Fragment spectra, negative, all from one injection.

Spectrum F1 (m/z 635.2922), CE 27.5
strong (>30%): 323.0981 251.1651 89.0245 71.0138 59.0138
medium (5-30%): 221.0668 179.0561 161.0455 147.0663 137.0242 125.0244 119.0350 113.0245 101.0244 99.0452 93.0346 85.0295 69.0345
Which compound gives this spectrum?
Best ion formula, uncertain: C29H47O15-.
Assigned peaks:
  59.0138 C2H3O2-
  69.0345 C4H5O-
  71.0138 C3H3O2-
  85.0295 C4H5O2-
  89.0245 C3H5O3-
  93.0346 C6H5O-
  99.0452 C5H7O2-
  101.0244 C4H5O3-
  113.0245 C5H5O3-
  119.0350 C4H7O4-
  125.0244 C6H5O3-
  137.0242 C7H5O3-
  147.0663 C6H11O4-
  161.0455 C6H9O5-
  179.0561 C6H11O6-
  221.0668 C8H13O7-
  251.1651 C15H23O3-
  323.0981 C12H19O10-

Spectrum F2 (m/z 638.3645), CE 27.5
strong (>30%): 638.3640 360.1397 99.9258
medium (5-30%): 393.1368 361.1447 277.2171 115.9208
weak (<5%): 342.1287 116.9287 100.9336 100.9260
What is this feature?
Unassigned.

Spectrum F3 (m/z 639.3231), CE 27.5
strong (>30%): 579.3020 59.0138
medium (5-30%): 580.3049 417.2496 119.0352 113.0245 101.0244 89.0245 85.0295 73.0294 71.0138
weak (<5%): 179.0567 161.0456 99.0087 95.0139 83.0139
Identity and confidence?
Composition C29H51O15-; not identified further.
Assigned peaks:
  59.0138 C2H3O2-
  71.0138 C3H3O2-
  73.0294 C3H5O2-
  85.0295 C4H5O2-
  89.0245 C3H5O3-
  101.0244 C4H5O3-
  113.0245 C5H5O3-
  119.0352 C4H7O4-
  161.0456 C6H9O5-
  417.2496 C21H37O8-
  579.3020 C27H47O13- (loss of C2H4O2)

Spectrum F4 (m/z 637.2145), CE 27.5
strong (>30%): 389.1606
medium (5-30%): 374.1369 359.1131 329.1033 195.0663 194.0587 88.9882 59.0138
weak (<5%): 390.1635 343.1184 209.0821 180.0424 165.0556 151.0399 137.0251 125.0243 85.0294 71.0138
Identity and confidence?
Ion C30H37O15-, likely [M-H]- of C30H38O15; structure open.
Assigned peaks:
  59.0138 C2H3O2-
  88.9882 C2HO4-
  125.0243 C6H5O3-
  137.0251 C7H5O3-
  195.0663 C10H11O4-
  329.1033 C18H17O6-
  359.1131 C19H19O7-
  374.1369 C20H22O7-•
  389.1606 C21H25O7-

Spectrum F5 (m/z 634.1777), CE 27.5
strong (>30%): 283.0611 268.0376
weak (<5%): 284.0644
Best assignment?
Composition C29H32NO15-; not identified further.
Assigned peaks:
  268.0376 C15H8O5-•
  283.0611 C16H11O5-

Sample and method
Study organism: Rostellularia procumbens
Mass spectrometer: Q Exactive
Data set: Reference metabolome of Rostellularia procumbens, several tissues, redundant spectra removed
